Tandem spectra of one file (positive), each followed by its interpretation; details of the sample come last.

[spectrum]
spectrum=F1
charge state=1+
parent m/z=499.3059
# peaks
119.086 / 36
161.133 / 60 C12H17+
177.128 / 38 C12H17O+
187.148 / 50 C14H19+
203.143 / 99 C14H19O+
211.150 / 33
215.143 / 38 C15H19O+
231.140 / 32
237.814 / 30
317.175 / 97 C19H25O4+ (C11H18O2 lost)
335.185 / 941 C19H27O5+ (C11H16O lost)
337.177 / 31
355.189 / 43
358.943 / 30
363.090 / 31
387.265 / 32
399.271 / 30
405.280 / 64 C28H37O2+ (C2H6O4 lost)
417.279 / 111 C29H37O2+ (CH6O4 lost)
435.288 / 225 C29H39O3+ (CH2O2 + H2O lost)
445.277 / 41
451.284 / 171 C29H39O4+ (CH4O2 lost)
453.299 / 94 C29H41O4+ (CH2O2 lost)
463.284 / 208 C30H39O4+ (2 H2O lost)
469.293 / 133 C29H41O5+ (CH2O lost)
481.228 / 54
481.295 / 639 C30H41O5+ (H2O lost)
499.305 / 999 precursor
Result: Composition C30H43O6+; not identified further. Retention 5.7 min.

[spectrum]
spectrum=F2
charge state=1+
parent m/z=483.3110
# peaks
95.086 / 154 C7H11+
119.086 / 158 C9H11+
133.101 / 148 C10H13+
145.101 / 171 C11H13+
147.117 / 145 C11H15+
149.133 / 166 C11H17+
159.117 / 182 C12H15+
161.132 / 161 C12H17+
163.148 / 230 C12H19+
173.132 / 226 C13H17+
175.148 / 314 C13H19+
177.163 / 243 C13H21+
185.132 / 219 C14H17+
187.148 / 999 C14H19+
189.127 / 184 C13H17O+
189.164 / 584 C14H21+
199.148 / 185 C15H19+
201.163 / 440 C15H21+
203.143 / 547 C14H19O+
203.179 / 449 C15H23+
213.164 / 187 C16H21+
231.138 / 144 C15H19O2+
363.267 / 151 C26H35O+ (C4H8O4 lost)
391.300 / 506 C28H39O+ (C2H4O4 lost)
419.294 / 406 C29H39O2+ (CH2O2 + H2O lost)
437.305 / 804 C29H41O3+ (CH2O2 lost)
465.302 / 158 C30H41O4+ (H2O lost)
483.309 / 438 precursor
Result: Composition C30H43O5+; not identified further. Class: Prenol lipids. Retention 5.9 min.

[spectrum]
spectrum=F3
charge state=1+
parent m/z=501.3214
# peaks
95.086 / 38
187.148 / 30
231.138 / 33
233.154 / 39
419.294 / 62 C29H39O2+ (CH6O4 lost)
437.305 / 122 C29H41O3+ (CH2O2 + H2O lost)
465.299 / 130 C30H41O4+ (2 H2O lost)
483.311 / 999 C30H43O5+ (H2O lost)
501.321 / 370 precursor
Result: Composition C30H45O6+; not identified further. Retention 6.1 min.

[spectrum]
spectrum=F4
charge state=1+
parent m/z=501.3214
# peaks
205.159 / 49 C14H21O+
231.138 / 41 C15H19O2+
233.154 / 60 C15H21O2+
255.174 / 36
373.236 / 33
419.294 / 80 C29H39O2+ (CH6O4 lost)
437.305 / 145 C29H41O3+ (CH2O2 + H2O lost)
455.315 / 51 C29H43O4+ (CH2O2 lost)
465.300 / 145 C30H41O4+ (2 H2O lost)
483.310 / 999 C30H43O5+ (H2O lost)
501.321 / 474 precursor
Result: Composition C30H45O6+; not identified further. Retention 6.2 min.

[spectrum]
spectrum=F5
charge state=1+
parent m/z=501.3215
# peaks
95.086 / 54 C7H11+
119.131 / 32
187.148 / 50 C14H19+
205.159 / 36
233.152 / 52
277.145 / 33
437.306 / 159 C29H41O3+ (CH2O2 + H2O lost)
447.289 / 41 C30H39O3+ (3 H2O lost)
455.314 / 41 C29H43O4+ (CH2O2 lost)
465.299 / 103 C30H41O4+ (2 H2O lost)
483.311 / 999 C30H43O5+ (H2O lost)
501.322 / 582 precursor
Result: Composition C30H45O6+; not identified further. Retention 6.2 min.

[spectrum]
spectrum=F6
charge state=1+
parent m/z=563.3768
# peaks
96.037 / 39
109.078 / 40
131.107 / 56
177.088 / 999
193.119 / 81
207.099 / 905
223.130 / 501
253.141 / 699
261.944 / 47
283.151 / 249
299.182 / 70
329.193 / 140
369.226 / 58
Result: Not annotated. Retention 6.4 min.

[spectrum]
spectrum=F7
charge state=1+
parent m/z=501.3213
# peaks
187.148 / 52 C14H19+
197.132 / 42 C15H17+
205.160 / 45 C14H21O+
230.858 / 36
277.970 / 36
391.297 / 43
410.788 / 49
419.295 / 98 C29H39O2+ (CH6O4 lost)
437.304 / 138 C29H41O3+ (CH2O2 + H2O lost)
465.300 / 144 C30H41O4+ (2 H2O lost)
483.311 / 999 C30H43O5+ (H2O lost)
501.324 / 204 precursor
Result: Composition C30H45O6+; not identified further. Retention 6.4 min.

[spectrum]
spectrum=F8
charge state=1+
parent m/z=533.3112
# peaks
451.283 / 96 C29H39O4+ (CH6O4 lost)
453.209 / 46
469.293 / 106 C29H41O5+ (CH2O2 + H2O lost)
497.289 / 654 C30H41O6+ (2 H2O lost)
515.300 / 999 C30H43O7+ (H2O lost)
Result: C30H45O8+; most likely C30H44O8 as [M+H]+. No structure assigned. Retention 6.7 min.

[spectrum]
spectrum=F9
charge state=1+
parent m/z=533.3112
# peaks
115.040 / 31
451.283 / 211 C29H39O4+ (CH6O4 lost)
469.297 / 178 C29H41O5+ (CH2O2 + H2O lost)
497.289 / 999 C30H41O6+ (2 H2O lost)
515.299 / 435 C30H43O7+ (H2O lost)
Result: Composition C30H45O8+; not identified further. Retention 6.7 min.

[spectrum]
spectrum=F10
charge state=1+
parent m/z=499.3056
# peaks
162.985 / 58
171.117 / 79 C13H15+
189.127 / 123 C13H17O+
201.128 / 86 C14H17O+
203.142 / 59
247.133 / 62 C15H19O3+
255.172 / 72
261.148 / 103 C16H21O3+
263.165 / 86 C16H23O3+
301.180 / 191 C19H25O3+ (C11H18O3 lost)
305.955 / 60
319.190 / 999 C19H27O4+ (C11H16O2 lost)
335.677 / 61
379.226 / 82 C25H31O3+ (C5H12O3 lost)
417.279 / 138 C29H37O2+ (CH6O4 lost)
421.238 / 216 C27H33O4+ (C3H10O2 lost)
424.742 / 80
433.278 / 74
435.292 / 97 C29H39O3+ (CH2O2 + H2O lost)
439.247 / 61 C27H35O5+ (C3H8O lost)
445.272 / 179 C30H37O3+ (3 H2O lost)
451.285 / 169 C29H39O4+ (CH4O2 lost)
463.286 / 434 C30H39O4+ (2 H2O lost)
469.291 / 78
481.297 / 272 C30H41O5+ (H2O lost)
489.431 / 62
499.307 / 256 precursor
Result: Composition C30H43O6+; not identified further. Retention 6.7 min.

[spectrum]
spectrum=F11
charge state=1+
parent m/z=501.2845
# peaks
116.980 / 24
187.148 / 43 C14H19+
189.164 / 53 C14H21+
217.158 / 50 C15H21O+
235.170 / 26 C15H23O2+
243.821 / 20
264.797 / 27
265.106 / 42 C14H17O5+
335.662 / 51
437.263 / 109
455.278 / 139 C28H39O5+ (CH2O2 lost)
465.265 / 52 C29H37O5+ (2 H2O lost)
483.272 / 115
501.284 / 999 precursor
Result: Composition C29H41O7+; not identified further. Retention 7.3 min.

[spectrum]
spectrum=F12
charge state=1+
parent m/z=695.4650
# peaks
59.976 / 55
67.055 / 78 C5H7+
80.023 / 68
81.070 / 91 C6H9+
85.874 / 69
95.086 / 195 C7H11+
107.086 / 82 C8H11+
109.101 / 92 C8H13+
121.101 / 121 C9H13+
230.786 / 76
237.847 / 82
261.222 / 226 C18H29O+
317.250 / 94
337.273 / 203 C21H37O3+
396.448 / 84
597.487 / 999 C39H65O4+ (H3PO4 lost)
Result: C39H68O8P+; most likely C39H67O8P as [M+H]+. No structure assigned. Class: Glycerophospholipids. Retention 7.4 min.

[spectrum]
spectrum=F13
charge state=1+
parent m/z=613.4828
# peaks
67.055 / 70 C5H7+
79.909 / 50
81.071 / 176 C6H9+
82.926 / 67
95.086 / 152 C7H11+
105.071 / 69 C8H9+
107.086 / 59 C8H11+
109.102 / 148 C8H13+
121.101 / 88 C9H13+
123.117 / 77 C9H15+
133.100 / 97 C10H13+
135.117 / 107 C10H15+
145.102 / 81 C11H13+
147.117 / 101 C11H15+
149.132 / 112 C11H17+
159.117 / 72 C12H15+
173.133 / 62 C13H17+
199.768 / 63
254.156 / 62
259.204 / 82
261.221 / 150 C18H29O+
333.242 / 141 C21H33O3+
335.258 / 170 C21H35O3+
337.275 / 113 C21H37O3+
521.434 / 132 C36H57O2+ (C3H8O3 lost)
533.065 / 67
595.472 / 115 C39H63O4+ (H2O lost)
613.480 / 999 precursor
Result: Formula only (level 4): ion C39H65O5+; adduct uncertain. Retention 7.4 min.

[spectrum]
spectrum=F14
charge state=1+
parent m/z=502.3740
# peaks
56.949 / 60
57.071 / 148 C4H9+
71.086 / 356 C5H11+
85.102 / 190 C6H13+
86.097 / 89
87.045 / 113 C4H7O2+
89.060 / 999
101.962 / 63
121.065 / 272 C8H9O+
133.086 / 919
147.081 / 139 C10H11O+
165.091 / 310 C10H13O2+
177.112 / 228
189.825 / 61
209.118 / 187 C12H17O3+
247.206 / 264 C17H27O+
274.345 / 72
291.232 / 642
359.207 / 579 C18H31O7+ (C9H21N lost)
485.348 / 380 C27H49O7+ (NH3 lost)
Result: Composition C27H52NO7+; not identified further. Class: Benzene and substituted derivatives. Retention 7.4 min.

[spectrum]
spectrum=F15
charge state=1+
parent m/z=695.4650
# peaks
67.055 / 77 C5H7+
70.086 / 54
81.071 / 130 C6H9+
87.107 / 62
95.086 / 221 C7H11+
107.086 / 92 C8H11+
119.086 / 77 C9H11+
123.117 / 87 C9H15+
135.117 / 81 C10H15+
163.148 / 76 C12H19+
181.140 / 65
243.210 / 80 C18H27+
261.221 / 196 C18H29O+
307.943 / 70
317.249 / 121 C21H33O2+
335.258 / 85 C21H35O3+
337.273 / 137 C21H37O3+
597.487 / 999 C39H65O4+ (H3PO4 lost)
Result: C39H68O8P+; most likely C39H67O8P as [M+H]+. No structure assigned. Class: Glycerophospholipids. Retention 7.4 min.

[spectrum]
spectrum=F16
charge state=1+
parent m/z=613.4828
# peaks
53.003 / 35 C3HO+
69.071 / 53
81.071 / 114 C6H9+
93.071 / 56 C7H9+
95.086 / 160 C7H11+
109.101 / 151 C8H13+
121.102 / 80 C9H13+
123.117 / 60 C9H15+
133.101 / 92 C10H13+
135.117 / 66 C10H15+
147.116 / 104 C11H15+
159.117 / 77 C12H15+
161.120 / 49
161.133 / 126 C12H17+
259.205 / 130 C18H27O+
261.221 / 183 C18H29O+
333.243 / 105 C21H33O3+
335.258 / 233 C21H35O3+
337.273 / 144 C21H37O3+
376.271 / 50
521.438 / 130 C36H57O2+ (C3H8O3 lost)
539.444 / 102 C36H59O3+ (C3H6O2 lost)
543.408 / 60
595.473 / 165 C39H63O4+ (H2O lost)
613.481 / 999 precursor
Result: Composition C39H65O5+; not identified further. Class: Glycerolipids. Retention 7.4 min.

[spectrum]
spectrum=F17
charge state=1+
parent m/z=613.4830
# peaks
67.055 / 81 C5H7+
81.070 / 130 C6H9+
83.086 / 55 C6H11+
93.070 / 54 C7H9+
95.086 / 154 C7H11+
97.102 / 45 C7H13+
105.070 / 53 C8H9+
107.086 / 78 C8H11+
109.101 / 165 C8H13+
119.086 / 47 C9H11+
121.101 / 89 C9H13+
123.117 / 94 C9H15+
133.101 / 76 C10H13+
135.117 / 103 C10H15+
145.102 / 44 C11H13+
147.117 / 81 C11H15+
149.132 / 97 C11H17+
159.117 / 61 C12H15+
161.133 / 65 C12H17+
173.131 / 64
259.206 / 102 C18H27O+
261.221 / 148 C18H29O+
335.258 / 212 C21H35O3+
337.274 / 152 C21H37O3+
521.436 / 114 C36H57O2+ (C3H8O3 lost)
552.378 / 45
595.472 / 163 C39H63O4+ (H2O lost)
613.484 / 999 precursor
Result: Composition C39H65O5+; not identified further. Class: Glycerolipids. Retention 7.4 min.

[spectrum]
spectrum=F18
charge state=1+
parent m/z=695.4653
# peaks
57.920 / 49
67.055 / 120 C5H7+
75.006 / 51
81.070 / 132 C6H9+
87.041 / 48
93.071 / 61 C7H9+
95.086 / 127 C7H11+
121.101 / 90 C9H13+
123.117 / 91 C9H15+
135.117 / 68 C10H15+
161.132 / 67 C12H17+
177.088 / 73
208.819 / 56
261.221 / 136 C18H29O+
317.248 / 100 C21H33O2+
335.259 / 99 C21H35O3+
337.274 / 186 C21H37O3+
355.782 / 58
520.849 / 55
523.438 / 66 C32H59O5+ (C7H9O3P lost)
578.721 / 61
597.488 / 999 C39H65O4+ (H3PO4 lost)
619.646 / 66
Result: C39H68O8P+; most likely C39H67O8P as [M+H]+. No structure assigned. Class: Glycerophospholipids. Retention 7.5 min.

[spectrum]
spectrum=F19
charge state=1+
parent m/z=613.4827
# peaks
67.055 / 85 C5H7+
81.070 / 201 C6H9+
93.070 / 84 C7H9+
95.086 / 160 C7H11+
105.070 / 51 C8H9+
107.086 / 86 C8H11+
109.101 / 154 C8H13+
121.101 / 144 C9H13+
123.117 / 104 C9H15+
133.101 / 93 C10H13+
135.117 / 140 C10H15+
145.101 / 63 C11H13+
147.117 / 100 C11H15+
149.133 / 84 C11H17+
159.117 / 95 C12H15+
161.132 / 96 C12H17+
173.132 / 78 C13H17+
175.148 / 77 C13H19+
187.148 / 67 C14H19+
259.206 / 150 C18H27O+
261.221 / 177 C18H29O+
333.242 / 105 C21H33O3+
335.257 / 260 C21H35O3+
337.274 / 164 C21H37O3+
521.435 / 103 C36H57O2+ (C3H8O3 lost)
539.447 / 52 C36H59O3+ (C3H6O2 lost)
595.472 / 168 C39H63O4+ (H2O lost)
613.482 / 999 precursor
Result: Composition C39H65O5+; not identified further. Class: Glycerolipids. Retention 7.5 min.

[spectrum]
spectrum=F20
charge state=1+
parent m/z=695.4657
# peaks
60.088 / 44
70.938 / 52
81.070 / 135 C6H9+
93.070 / 94 C7H9+
95.086 / 157 C7H11+
109.101 / 84 C8H13+
121.101 / 116 C9H13+
135.117 / 115 C10H15+
149.132 / 54 C11H17+
163.147 / 77 C12H19+
175.148 / 72 C13H19+
243.212 / 64 C18H27+
261.222 / 198 C18H29O+
263.236 / 75 C18H31O+
305.052 / 56
317.248 / 104 C21H33O2+
324.782 / 55
335.258 / 81 C21H35O3+
337.274 / 165 C21H37O3+
553.096 / 70
597.488 / 999 C39H65O4+ (H3PO4 lost)
Result: C39H68O8P+; most likely C39H67O8P as [M+H]+. No structure assigned. Class: Glycerophospholipids. Retention 7.5 min.

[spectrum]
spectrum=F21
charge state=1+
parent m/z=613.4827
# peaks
67.055 / 75 C5H7+
81.070 / 134 C6H9+
83.086 / 57 C6H11+
95.086 / 134 C7H11+
107.086 / 72 C8H11+
109.102 / 141 C8H13+
119.086 / 59 C9H11+
121.102 / 104 C9H13+
123.117 / 87 C9H15+
131.085 / 64 C10H11+
133.101 / 71 C10H13+
135.117 / 104 C10H15+
145.101 / 66 C11H13+
147.117 / 78 C11H15+
149.132 / 83 C11H17+
159.117 / 81 C12H15+
161.132 / 90 C12H17+
173.132 / 64 C13H17+
177.163 / 55 C13H21+
259.205 / 122 C18H27O+
261.221 / 144 C18H29O+
333.242 / 85 C21H33O3+
335.257 / 266 C21H35O3+
337.273 / 152 C21H37O3+
521.434 / 68 C36H57O2+ (C3H8O3 lost)
539.448 / 72 C36H59O3+ (C3H6O2 lost)
595.474 / 118 C39H63O4+ (H2O lost)
613.483 / 999 precursor
Result: Composition C39H65O5+; not identified further. Class: Glycerolipids. Retention 7.5 min.

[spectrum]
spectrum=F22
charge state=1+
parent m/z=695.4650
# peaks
56.062 / 63
67.055 / 70 C5H7+
69.071 / 71 C5H9+
79.055 / 76 C6H7+
81.071 / 227 C6H9+
82.956 / 74
93.070 / 69 C7H9+
95.086 / 165 C7H11+
119.085 / 71 C9H11+
121.101 / 98 C9H13+
135.117 / 125 C10H15+
149.132 / 89 C11H17+
177.089 / 96
243.209 / 89
261.221 / 203 C18H29O+
317.247 / 97 C21H33O2+
335.257 / 127 C21H35O3+
337.274 / 189 C21H37O3+
447.905 / 77
597.487 / 999 C39H65O4+ (H3PO4 lost)
Result: C39H68O8P+; most likely C39H67O8P as [M+H]+. No structure assigned. Class: Glycerophospholipids. Retention 7.5 min.

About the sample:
Source: Theobroma cacao
Acquired on: Orbitrap Fusion
Material: stem
Setting: botanical garden, adult live plants
Data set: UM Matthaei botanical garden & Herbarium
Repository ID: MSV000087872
